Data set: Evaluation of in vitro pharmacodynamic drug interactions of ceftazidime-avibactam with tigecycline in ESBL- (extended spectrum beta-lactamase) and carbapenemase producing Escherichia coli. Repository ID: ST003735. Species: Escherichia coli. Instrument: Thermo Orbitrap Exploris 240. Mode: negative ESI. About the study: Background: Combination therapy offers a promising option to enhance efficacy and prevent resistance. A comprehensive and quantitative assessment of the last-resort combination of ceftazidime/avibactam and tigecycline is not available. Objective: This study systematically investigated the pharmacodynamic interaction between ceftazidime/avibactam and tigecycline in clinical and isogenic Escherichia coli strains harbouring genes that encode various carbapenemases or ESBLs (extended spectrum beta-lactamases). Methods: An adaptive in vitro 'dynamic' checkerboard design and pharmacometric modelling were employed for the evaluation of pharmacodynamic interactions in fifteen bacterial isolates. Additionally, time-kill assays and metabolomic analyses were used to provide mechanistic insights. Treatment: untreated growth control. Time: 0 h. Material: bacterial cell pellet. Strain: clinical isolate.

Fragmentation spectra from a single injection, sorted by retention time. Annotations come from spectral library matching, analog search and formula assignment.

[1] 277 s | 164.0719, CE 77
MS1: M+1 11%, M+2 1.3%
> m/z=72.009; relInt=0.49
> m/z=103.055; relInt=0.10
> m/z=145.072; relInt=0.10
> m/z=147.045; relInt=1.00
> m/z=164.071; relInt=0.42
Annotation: Best structure, with high confidence: Phenylalanine, NC(Cc1ccccc1)C(=O)O (C9H11NO2, [M-H]-). Class: Carboxylic acids and derivatives.
Ranked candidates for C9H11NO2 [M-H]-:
  Phenylalanine, NC(Cc1ccccc1)C(=O)O 0.97
  none of these 0.03
Peak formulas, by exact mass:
  72.009 = C2H2NO2- (C7H8 lost)
  103.055 = C8H7- (CH3NO2 lost)
  147.045 = C9H7O2- (NH3 lost)
  164.071 = C9H10NO2- (precursor)

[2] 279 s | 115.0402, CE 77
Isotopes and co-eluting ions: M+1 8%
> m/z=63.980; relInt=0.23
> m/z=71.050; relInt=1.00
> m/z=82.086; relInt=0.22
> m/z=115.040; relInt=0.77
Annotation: C5H7O3-; most likely C5H8O3 as [M-H]-. No structure assigned.
Ranked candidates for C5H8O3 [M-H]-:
  3-Oxopentanoic acid, CCC(=O)CC(=O)O 0.30
  5-oxopentanoate, O=CCCCC(=O)O 0.08
  none of these 0.62
Peak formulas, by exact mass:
  71.050 = C4H7O- (CO2 lost)
  115.040 = C5H7O3- (precursor)

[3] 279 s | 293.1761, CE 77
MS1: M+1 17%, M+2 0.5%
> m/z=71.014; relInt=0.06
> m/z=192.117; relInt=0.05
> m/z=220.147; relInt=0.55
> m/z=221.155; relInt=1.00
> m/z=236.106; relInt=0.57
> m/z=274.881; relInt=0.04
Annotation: Unknown.

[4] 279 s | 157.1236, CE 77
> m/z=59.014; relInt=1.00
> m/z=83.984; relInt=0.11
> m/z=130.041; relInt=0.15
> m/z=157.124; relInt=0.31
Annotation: C9H17O2-; most likely C9H18O2 as [M-H]-. No structure assigned.
Ranked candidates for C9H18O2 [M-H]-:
  Heptyl acetate, CCCCCCCOC(C)=O 0.28
  none of these 0.72
Peak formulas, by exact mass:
  59.014 = C2H3O2- (C7H14 lost)
  157.124 = C9H17O2- (precursor)

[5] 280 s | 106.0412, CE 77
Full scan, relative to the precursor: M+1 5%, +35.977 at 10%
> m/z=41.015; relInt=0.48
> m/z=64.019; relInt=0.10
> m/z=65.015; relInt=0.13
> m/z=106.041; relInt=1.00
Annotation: C5H4N3-; most likely C5H5N3 as [M-H]-. No structure assigned.
Ranked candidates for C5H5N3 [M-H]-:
  5-ethynyl-1H-imidazol-2-amine, C#Cc1cnc(N)[nH]1 0.11
  CC(CC#N)=NC#N (in silico) 0.04
  none of these 0.85
Peak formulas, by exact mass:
  64.019 = C4H2N- (CH2N2 lost)
  65.015 = C3HN2- (C2H3N lost)
  106.041 = C5H4N3- (precursor)

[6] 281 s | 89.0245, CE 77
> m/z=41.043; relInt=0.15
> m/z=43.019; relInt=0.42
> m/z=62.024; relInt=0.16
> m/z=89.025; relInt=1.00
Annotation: Composition C3H5O3-; not identified further.
Peak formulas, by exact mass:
  43.019 = C2H3O- (CH2O2 lost)
  89.025 = C3H5O3- (precursor)

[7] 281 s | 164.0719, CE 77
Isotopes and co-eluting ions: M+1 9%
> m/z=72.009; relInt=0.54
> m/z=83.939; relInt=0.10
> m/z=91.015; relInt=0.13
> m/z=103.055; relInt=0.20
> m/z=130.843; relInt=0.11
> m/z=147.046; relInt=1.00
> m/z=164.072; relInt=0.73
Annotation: Best structure, with high confidence: Phenylalanine, NC(Cc1ccccc1)C(=O)O (C9H11NO2, [M-H]-).
Ranked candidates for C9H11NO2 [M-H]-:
  Phenylalanine, NC(Cc1ccccc1)C(=O)O 0.95
  none of these 0.05
Peak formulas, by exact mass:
  72.009 = C2H2NO2- (C7H8 lost)
  103.055 = C8H7- (CH3NO2 lost)
  147.046 = C9H7O2- (NH3 lost)
  164.072 = C9H10NO2- (precursor)

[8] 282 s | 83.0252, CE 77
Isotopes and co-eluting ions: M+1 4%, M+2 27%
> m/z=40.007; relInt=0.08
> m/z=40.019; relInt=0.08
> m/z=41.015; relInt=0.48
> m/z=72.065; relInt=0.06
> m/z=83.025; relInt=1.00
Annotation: C3H3N2O-; most likely C3H4N2O as [M-H]-. No structure assigned.
Ranked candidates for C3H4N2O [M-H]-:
  N-cyanoacetamide, CC(=O)NC#N 0.24
  none of these 0.76
Peak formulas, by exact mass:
  40.019 = C2H2N- (HNCO lost)
  83.025 = C3H3N2O- (precursor)

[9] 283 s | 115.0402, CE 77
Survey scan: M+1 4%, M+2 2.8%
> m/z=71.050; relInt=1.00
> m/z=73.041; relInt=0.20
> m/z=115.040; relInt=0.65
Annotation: C5H7O3-; most likely C5H8O3 as [M-H]-. No structure assigned.
Ranked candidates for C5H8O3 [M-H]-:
  3-Oxopentanoic acid, CCC(=O)CC(=O)O 0.27
  Levulinic acid, CC(=O)CCC(=O)O 0.08
  5-oxopentanoate, O=CCCCC(=O)O 0.08
  2-Hydroxy-3-methylbut-2-enoic acid, CC(C)=C(O)C(=O)O 0.06
  none of these 0.51
Peak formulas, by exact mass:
  71.050 = C4H7O- (CO2 lost)
  115.040 = C5H7O3- (precursor)

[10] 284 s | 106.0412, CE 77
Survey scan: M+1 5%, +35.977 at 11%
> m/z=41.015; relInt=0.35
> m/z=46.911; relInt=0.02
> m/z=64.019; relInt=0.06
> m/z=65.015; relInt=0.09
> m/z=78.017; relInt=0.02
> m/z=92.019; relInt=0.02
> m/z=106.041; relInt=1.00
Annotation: C5H4N3-; most likely C5H5N3 as [M-H]-. No structure assigned.
Ranked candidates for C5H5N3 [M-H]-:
  5-ethynyl-1H-imidazol-2-amine, C#Cc1cnc(N)[nH]1 0.11
  CC(CC#N)=NC#N (in silico) 0.04
  none of these 0.85
Peak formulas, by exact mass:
  64.019 = C4H2N- (CH2N2 lost)
  65.015 = C3HN2- (C2H3N lost)
  106.041 = C5H4N3- (precursor)

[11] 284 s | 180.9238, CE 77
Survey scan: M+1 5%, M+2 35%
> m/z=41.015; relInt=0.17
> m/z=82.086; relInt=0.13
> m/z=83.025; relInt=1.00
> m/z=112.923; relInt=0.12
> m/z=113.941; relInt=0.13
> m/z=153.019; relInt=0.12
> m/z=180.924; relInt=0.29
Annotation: Not annotated.

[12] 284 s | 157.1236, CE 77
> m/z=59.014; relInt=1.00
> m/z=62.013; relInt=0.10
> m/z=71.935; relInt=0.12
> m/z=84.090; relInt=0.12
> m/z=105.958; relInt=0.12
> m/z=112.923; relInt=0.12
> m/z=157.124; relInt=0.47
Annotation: C9H17O2-; most likely C9H18O2 as [M-H]-. No structure assigned.
Ranked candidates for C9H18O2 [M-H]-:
  Heptyl acetate, CCCCCCCOC(C)=O 0.33
  none of these 0.67
Peak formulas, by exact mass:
  59.014 = C2H3O2- (C7H14 lost)
  157.124 = C9H17O2- (precursor)

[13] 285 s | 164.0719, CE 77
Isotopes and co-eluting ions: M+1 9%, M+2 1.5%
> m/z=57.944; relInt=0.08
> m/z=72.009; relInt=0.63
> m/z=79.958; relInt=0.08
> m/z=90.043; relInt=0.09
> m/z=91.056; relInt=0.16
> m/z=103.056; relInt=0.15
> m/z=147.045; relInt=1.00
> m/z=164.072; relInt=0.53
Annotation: Best structure, with high confidence: Phenylalanine, NC(Cc1ccccc1)C(=O)O (C9H11NO2, [M-H]-). Class: Carboxylic acids and derivatives.
Ranked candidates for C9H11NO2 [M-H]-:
  Phenylalanine, NC(Cc1ccccc1)C(=O)O 0.96
  none of these 0.04
Peak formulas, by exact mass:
  72.009 = C2H2NO2- (C7H8 lost)
  91.056 = C7H7- (piece *Cc1ccccc1)
  103.056 = C8H7- (CH3NO2 lost)
  147.045 = C9H7O2- (NH3 lost)
  164.072 = C9H10NO2- (precursor)

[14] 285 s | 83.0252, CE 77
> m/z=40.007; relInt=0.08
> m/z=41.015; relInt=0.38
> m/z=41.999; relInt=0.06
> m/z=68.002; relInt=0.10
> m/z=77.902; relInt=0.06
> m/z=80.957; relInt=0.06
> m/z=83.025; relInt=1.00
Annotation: Composition C3H3N2O-; not identified further.
Peak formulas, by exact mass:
  41.999 = CNO- (C2H3N lost)
  68.002 = C2N2O-•
  83.025 = C3H3N2O- (precursor)

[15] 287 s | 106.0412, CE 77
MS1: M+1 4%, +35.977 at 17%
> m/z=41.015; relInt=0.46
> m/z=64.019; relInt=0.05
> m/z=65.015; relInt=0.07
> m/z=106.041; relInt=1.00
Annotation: C5H4N3-; most likely C5H5N3 as [M-H]-. No structure assigned.
Ranked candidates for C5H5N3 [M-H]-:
  5-ethynyl-1H-imidazol-2-amine, C#Cc1cnc(N)[nH]1 0.11
  CC(CC#N)=NC#N (in silico) 0.04
  none of these 0.85
Peak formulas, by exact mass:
  64.019 = C4H2N- (CH2N2 lost)
  65.015 = C3HN2- (C2H3N lost)
  106.041 = C5H4N3- (precursor)

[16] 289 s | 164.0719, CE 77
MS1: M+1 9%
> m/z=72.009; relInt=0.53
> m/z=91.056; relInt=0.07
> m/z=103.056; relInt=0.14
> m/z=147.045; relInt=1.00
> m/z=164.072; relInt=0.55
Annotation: Best structure, with high confidence: Phenylalanine, NC(Cc1ccccc1)C(=O)O (C9H11NO2, [M-H]-).
Ranked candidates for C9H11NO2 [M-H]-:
  Phenylalanine, NC(Cc1ccccc1)C(=O)O 0.97
  none of these 0.03
Peak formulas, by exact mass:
  72.009 = C2H2NO2- (C7H8 lost)
  91.056 = C7H7- (piece *Cc1ccccc1)
  103.056 = C8H7- (CH3NO2 lost)
  147.045 = C9H7O2- (NH3 lost)
  164.072 = C9H10NO2- (precursor)

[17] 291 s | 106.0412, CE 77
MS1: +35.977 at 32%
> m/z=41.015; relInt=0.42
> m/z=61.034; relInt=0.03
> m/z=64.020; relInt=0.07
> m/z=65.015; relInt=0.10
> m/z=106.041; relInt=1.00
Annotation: C5H4N3-; most likely C5H5N3 as [M-H]-. No structure assigned.
Ranked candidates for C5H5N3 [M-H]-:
  5-ethynyl-1H-imidazol-2-amine, C#Cc1cnc(N)[nH]1 0.11
  CC(CC#N)=NC#N (in silico) 0.04
  none of these 0.85
Peak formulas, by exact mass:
  64.020 = C4H2N- (CH2N2 lost)
  65.015 = C3HN2- (C2H3N lost)
  106.041 = C5H4N3- (precursor)

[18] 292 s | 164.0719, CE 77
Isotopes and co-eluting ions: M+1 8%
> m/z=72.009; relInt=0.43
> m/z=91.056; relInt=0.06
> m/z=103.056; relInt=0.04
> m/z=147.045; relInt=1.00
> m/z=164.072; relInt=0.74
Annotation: Best structure, with high confidence: Phenylalanine, NC(Cc1ccccc1)C(=O)O (C9H11NO2, [M-H]-).
Ranked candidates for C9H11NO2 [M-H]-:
  Phenylalanine, NC(Cc1ccccc1)C(=O)O 0.97
  none of these 0.03
Peak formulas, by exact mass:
  72.009 = C2H2NO2- (C7H8 lost)
  91.056 = C7H7- (piece *Cc1ccccc1)
  103.056 = C8H7- (CH3NO2 lost)
  147.045 = C9H7O2- (NH3 lost)
  164.072 = C9H10NO2- (precursor)

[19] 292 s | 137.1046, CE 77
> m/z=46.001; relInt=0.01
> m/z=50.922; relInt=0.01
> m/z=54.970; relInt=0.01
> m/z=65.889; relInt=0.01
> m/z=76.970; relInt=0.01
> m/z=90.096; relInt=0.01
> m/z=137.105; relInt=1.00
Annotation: No annotation.

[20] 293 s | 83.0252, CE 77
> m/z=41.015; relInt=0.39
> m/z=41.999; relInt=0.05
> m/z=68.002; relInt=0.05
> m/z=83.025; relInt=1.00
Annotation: C3H3N2O-; most likely C3H4N2O as [M-H]-. No structure assigned.
Ranked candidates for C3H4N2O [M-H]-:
  N-cyanoacetamide, CC(=O)NC#N 0.30
  none of these 0.70
Peak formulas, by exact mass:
  41.999 = CNO- (C2H3N lost)
  68.002 = C2N2O-•
  83.025 = C3H3N2O- (precursor)

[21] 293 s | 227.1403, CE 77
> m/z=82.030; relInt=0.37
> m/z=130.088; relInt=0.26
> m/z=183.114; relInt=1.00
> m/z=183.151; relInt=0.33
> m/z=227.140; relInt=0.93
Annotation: Composition C11H19N2O3-; not identified further. Class: Carboxylic acids and derivatives.
Peak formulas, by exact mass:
  82.030 = C4H4NO- (C7H15NO2 lost)
  130.088 = C6H12NO2- (C5H7NO lost)
  183.114 = C9H15N2O2- (C2H4O lost)
  183.151 = C10H19N2O- (CO2 lost)
  227.140 = C11H19N2O3- (precursor)

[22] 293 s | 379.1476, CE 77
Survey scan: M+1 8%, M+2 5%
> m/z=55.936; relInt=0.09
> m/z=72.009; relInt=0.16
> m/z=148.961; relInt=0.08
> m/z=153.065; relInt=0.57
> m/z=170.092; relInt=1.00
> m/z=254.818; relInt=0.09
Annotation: Unknown.

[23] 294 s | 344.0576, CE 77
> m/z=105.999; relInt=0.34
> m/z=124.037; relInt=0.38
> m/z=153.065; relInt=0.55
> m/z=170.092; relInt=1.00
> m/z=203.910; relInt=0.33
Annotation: Unknown.

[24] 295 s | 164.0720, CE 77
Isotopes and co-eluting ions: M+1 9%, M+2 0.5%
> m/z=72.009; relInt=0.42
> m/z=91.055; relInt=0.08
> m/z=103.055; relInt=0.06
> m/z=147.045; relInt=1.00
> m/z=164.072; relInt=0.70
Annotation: Best structure, with high confidence: Phenylalanine, NC(Cc1ccccc1)C(=O)O (C9H11NO2, [M-H]-).
Ranked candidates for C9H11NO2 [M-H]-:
  Phenylalanine, NC(Cc1ccccc1)C(=O)O 0.97
  none of these 0.03
Peak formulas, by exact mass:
  72.009 = C2H2NO2- (C7H8 lost)
  91.055 = C7H7- (piece *Cc1ccccc1)
  103.055 = C8H7- (CH3NO2 lost)
  147.045 = C9H7O2- (NH3 lost)
  164.072 = C9H10NO2- (precursor)

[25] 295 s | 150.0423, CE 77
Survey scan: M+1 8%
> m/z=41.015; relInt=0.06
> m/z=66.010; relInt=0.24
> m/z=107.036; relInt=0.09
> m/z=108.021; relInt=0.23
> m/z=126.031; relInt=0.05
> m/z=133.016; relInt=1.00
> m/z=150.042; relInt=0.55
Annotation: guanine, C5H5N5O, [M-H]-, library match (level 2). SMILES Nc1nc(=O)c2[nH]cnc2[nH]1.
Peak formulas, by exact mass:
  107.036 = C4H3N4- (HNCO lost)
  108.021 = C4H2N3O- (CH2N2 lost)
  150.042 = C5H4N5O- (precursor)

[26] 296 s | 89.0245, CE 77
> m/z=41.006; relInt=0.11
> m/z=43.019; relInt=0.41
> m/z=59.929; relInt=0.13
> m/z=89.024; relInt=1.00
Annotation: Composition C3H5O3-; not identified further.
Peak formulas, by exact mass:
  43.019 = C2H3O- (CH2O2 lost)
  89.024 = C3H5O3- (precursor)

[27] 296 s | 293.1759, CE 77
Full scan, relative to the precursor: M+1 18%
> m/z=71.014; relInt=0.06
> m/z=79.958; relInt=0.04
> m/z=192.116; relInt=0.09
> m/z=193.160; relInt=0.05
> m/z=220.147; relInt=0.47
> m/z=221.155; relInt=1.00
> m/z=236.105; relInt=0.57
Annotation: Not annotated.

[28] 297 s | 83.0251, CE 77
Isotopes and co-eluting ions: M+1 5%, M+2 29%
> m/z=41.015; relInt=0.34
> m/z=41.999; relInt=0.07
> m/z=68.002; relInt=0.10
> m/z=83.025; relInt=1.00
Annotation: C3H3N2O-; most likely C3H4N2O as [M-H]-. No structure assigned.
Ranked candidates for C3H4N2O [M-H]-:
  N-cyanoacetamide, CC(=O)NC#N 0.30
  none of these 0.70
Peak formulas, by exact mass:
  41.999 = CNO- (C2H3N lost)
  68.002 = C2N2O-•
  83.025 = C3H3N2O- (precursor)

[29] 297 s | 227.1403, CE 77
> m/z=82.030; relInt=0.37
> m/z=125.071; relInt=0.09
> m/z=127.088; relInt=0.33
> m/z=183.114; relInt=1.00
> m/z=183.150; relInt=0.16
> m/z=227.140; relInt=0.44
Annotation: Composition C11H19N2O3-; not identified further.
Peak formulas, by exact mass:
  82.030 = C4H4NO- (C7H15NO2 lost)
  127.088 = C6H11N2O- (C5H8O2 lost)
  183.114 = C9H15N2O2- (C2H4O lost)
  183.150 = C10H19N2O- (CO2 lost)
  227.140 = C11H19N2O3- (precursor)

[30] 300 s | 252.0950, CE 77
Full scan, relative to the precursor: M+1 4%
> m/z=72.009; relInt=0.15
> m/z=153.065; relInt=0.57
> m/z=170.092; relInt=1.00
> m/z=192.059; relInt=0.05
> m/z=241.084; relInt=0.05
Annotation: Not annotated.
